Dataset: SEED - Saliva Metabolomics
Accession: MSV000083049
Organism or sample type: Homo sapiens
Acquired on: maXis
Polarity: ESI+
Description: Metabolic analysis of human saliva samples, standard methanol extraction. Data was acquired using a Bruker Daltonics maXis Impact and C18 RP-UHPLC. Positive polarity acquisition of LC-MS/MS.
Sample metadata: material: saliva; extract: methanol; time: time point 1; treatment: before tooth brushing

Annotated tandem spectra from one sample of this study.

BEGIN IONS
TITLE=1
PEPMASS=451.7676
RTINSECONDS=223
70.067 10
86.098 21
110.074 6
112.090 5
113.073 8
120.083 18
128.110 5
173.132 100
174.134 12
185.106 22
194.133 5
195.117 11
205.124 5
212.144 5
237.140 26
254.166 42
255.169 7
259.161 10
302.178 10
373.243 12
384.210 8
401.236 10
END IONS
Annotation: No annotation.

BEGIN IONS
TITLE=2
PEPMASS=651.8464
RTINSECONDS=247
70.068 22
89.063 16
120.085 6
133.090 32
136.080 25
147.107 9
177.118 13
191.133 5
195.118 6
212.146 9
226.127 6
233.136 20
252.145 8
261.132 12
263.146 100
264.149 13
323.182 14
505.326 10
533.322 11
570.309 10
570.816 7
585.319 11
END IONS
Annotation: Not annotated.

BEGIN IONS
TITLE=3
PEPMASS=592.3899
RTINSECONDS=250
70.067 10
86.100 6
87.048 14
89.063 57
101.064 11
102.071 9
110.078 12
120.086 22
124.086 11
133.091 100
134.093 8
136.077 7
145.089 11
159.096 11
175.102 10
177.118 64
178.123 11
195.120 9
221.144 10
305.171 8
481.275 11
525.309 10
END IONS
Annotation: Not annotated.

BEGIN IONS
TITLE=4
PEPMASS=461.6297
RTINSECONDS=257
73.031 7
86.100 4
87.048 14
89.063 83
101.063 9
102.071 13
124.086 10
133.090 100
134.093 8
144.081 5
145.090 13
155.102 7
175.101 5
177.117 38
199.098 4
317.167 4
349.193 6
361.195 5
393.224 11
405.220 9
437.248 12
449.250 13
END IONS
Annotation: No confident match or formula.

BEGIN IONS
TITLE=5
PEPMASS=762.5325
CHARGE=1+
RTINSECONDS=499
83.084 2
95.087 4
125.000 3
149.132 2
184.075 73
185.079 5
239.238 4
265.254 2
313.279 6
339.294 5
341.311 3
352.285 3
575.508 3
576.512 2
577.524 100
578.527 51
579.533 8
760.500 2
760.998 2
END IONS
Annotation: Level 3: PS 34:1 | C40H76NO10P | [M+H]+. Only the total of carbons and double bonds is known.

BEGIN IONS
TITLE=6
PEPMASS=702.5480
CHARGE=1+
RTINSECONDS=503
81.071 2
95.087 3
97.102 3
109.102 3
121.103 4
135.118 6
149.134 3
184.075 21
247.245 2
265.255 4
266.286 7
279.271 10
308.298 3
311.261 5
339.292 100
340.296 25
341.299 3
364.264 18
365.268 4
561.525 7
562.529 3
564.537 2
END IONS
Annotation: Ion formula C39H77NO7P+; adduct and structure open. Estimated probability 1.00.

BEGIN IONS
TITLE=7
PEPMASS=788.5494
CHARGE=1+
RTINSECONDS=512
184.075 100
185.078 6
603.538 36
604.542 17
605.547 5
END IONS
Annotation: PS 36:2, C42H78NO10P, [M+H]+; phosphatidylserine by its class-specific fragments.

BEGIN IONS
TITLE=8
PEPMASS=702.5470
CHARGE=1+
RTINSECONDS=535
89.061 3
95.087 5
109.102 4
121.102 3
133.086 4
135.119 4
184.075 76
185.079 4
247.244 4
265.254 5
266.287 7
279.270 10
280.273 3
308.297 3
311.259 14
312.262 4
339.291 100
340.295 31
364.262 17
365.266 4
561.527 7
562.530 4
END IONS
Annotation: Ion formula C39H77NO7P+; adduct and structure open. Estimated probability 1.00.

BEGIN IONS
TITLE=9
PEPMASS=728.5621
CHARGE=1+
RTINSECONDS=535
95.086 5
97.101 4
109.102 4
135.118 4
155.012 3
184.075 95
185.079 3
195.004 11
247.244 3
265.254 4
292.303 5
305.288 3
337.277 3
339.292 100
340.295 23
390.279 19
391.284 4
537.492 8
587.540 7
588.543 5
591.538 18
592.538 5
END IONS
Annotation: Ion formula C41H79NO7P+; adduct and structure open. Estimated probability 0.99.

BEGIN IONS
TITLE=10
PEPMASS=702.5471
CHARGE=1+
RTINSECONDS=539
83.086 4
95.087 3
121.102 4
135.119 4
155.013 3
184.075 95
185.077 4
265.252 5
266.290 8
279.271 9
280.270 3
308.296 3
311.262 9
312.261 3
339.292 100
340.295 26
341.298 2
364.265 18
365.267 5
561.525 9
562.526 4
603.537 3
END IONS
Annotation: Ion formula C39H77NO7P+; adduct and structure open. Likely class: Glycerophospholipids. Estimated probability 1.00.

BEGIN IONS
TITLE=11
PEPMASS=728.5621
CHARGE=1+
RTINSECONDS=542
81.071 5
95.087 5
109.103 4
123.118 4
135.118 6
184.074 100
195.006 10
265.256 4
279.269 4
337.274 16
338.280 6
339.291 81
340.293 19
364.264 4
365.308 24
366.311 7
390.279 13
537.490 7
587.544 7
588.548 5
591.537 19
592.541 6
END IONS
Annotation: Ion formula C41H79NO7P+; adduct and structure open. Likely class: Glycerophospholipids. Estimated probability 0.99.

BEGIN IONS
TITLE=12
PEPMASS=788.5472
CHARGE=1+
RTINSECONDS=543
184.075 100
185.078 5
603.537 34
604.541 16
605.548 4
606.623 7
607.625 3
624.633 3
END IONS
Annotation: Lipid: PS 36:2 (C42H78NO10P, [M+H]+). Sum composition; the individual chains are not resolved.

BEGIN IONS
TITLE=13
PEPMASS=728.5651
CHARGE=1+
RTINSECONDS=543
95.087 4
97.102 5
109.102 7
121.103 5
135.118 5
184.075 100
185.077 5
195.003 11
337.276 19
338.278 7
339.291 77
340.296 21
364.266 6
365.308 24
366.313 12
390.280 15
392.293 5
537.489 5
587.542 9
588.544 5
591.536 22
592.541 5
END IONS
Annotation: Ion formula C41H79NO7P+; adduct and structure open. Likely class: Glycerophospholipids. Estimated probability 0.94.

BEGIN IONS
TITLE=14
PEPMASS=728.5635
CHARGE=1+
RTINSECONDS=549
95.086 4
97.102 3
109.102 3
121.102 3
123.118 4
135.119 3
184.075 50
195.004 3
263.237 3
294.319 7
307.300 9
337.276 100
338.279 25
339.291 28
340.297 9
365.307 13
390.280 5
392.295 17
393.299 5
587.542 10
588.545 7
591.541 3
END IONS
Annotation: Ion formula C41H79NO7P+; adduct and structure open. Likely class: Glycerophospholipids. Estimated probability 1.00.

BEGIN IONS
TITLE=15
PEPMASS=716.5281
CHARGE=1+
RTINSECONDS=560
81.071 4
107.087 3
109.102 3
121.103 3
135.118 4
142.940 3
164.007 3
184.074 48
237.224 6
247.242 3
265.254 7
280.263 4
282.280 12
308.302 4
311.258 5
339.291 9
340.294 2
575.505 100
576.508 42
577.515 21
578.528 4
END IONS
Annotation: Ion formula C39H75NO8P+; adduct and structure open. Likely class: Glycerophospholipids. Estimated probability 1.00.

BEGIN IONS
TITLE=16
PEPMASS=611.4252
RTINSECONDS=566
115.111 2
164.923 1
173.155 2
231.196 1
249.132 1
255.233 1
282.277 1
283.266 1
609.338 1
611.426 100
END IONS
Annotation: Unassigned.

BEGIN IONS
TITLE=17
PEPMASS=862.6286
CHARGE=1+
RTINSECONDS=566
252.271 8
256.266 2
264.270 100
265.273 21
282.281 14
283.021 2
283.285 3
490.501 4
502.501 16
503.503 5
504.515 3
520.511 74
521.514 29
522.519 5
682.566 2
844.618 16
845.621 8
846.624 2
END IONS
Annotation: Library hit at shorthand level: Hex2Cer 18:1;O2/16:0 | C46H87NO13 | [M+H]+. Class: dihexosylceramide.

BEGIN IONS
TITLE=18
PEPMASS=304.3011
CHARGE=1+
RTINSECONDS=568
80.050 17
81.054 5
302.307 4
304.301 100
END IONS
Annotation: Ion formula C21H38N+; adduct and structure open. Likely class: Pyridines and derivatives. Estimated probability 1.00.

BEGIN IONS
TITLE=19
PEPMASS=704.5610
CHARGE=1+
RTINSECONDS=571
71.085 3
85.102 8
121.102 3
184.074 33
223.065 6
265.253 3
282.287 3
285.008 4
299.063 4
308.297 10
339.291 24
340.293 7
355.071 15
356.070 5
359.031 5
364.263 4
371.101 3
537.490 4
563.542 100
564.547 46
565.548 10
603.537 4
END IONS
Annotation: Ion formula C39H79NO7P+; adduct and structure open. Likely class: Glycerophospholipids. Estimated probability 0.99.

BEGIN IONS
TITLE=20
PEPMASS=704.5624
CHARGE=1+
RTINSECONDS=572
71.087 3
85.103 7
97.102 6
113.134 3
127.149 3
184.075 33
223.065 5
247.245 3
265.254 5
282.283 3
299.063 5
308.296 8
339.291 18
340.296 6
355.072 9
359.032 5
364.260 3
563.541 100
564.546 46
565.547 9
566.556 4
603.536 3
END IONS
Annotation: Ion formula C39H79NO7P+; adduct and structure open. Likely class: Glycerophospholipids. Estimated probability 0.99.

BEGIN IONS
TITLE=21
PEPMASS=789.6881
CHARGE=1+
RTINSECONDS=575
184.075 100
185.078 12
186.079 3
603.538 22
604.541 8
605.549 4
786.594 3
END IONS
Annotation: [M+H]+ of SM 40:0;O2, C45H93N2O6P (rule-based lipid annotation). Sum composition; the individual chains are not resolved.

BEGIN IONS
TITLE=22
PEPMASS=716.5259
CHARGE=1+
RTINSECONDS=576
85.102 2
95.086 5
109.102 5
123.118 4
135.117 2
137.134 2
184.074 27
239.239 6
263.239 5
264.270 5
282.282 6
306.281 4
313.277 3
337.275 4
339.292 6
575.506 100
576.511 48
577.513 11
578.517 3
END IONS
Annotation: Ion formula C39H75NO8P+; adduct and structure open. Likely class: Glycerophospholipids. Estimated probability 1.00.

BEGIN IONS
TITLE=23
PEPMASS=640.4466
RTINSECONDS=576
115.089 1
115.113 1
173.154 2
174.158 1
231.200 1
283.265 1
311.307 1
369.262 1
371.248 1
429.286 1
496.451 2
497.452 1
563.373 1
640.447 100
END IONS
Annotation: Unassigned.

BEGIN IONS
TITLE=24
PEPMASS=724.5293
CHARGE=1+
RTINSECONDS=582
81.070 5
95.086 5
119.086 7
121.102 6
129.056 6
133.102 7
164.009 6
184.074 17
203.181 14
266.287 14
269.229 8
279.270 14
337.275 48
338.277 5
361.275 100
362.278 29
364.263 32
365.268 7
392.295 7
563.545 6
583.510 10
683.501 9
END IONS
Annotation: Ion formula C41H75NO7P+; adduct and structure open. Likely class: Glycerophospholipids. Estimated probability 1.00.

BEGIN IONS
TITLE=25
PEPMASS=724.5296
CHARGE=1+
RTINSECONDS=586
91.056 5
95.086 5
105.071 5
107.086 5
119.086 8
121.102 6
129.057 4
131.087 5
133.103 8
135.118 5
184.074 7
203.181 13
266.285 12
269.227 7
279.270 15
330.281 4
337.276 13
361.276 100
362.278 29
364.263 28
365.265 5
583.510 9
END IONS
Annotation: Ion formula C41H75NO7P+; adduct and structure open. Likely class: Glycerophospholipids. Estimated probability 1.00.
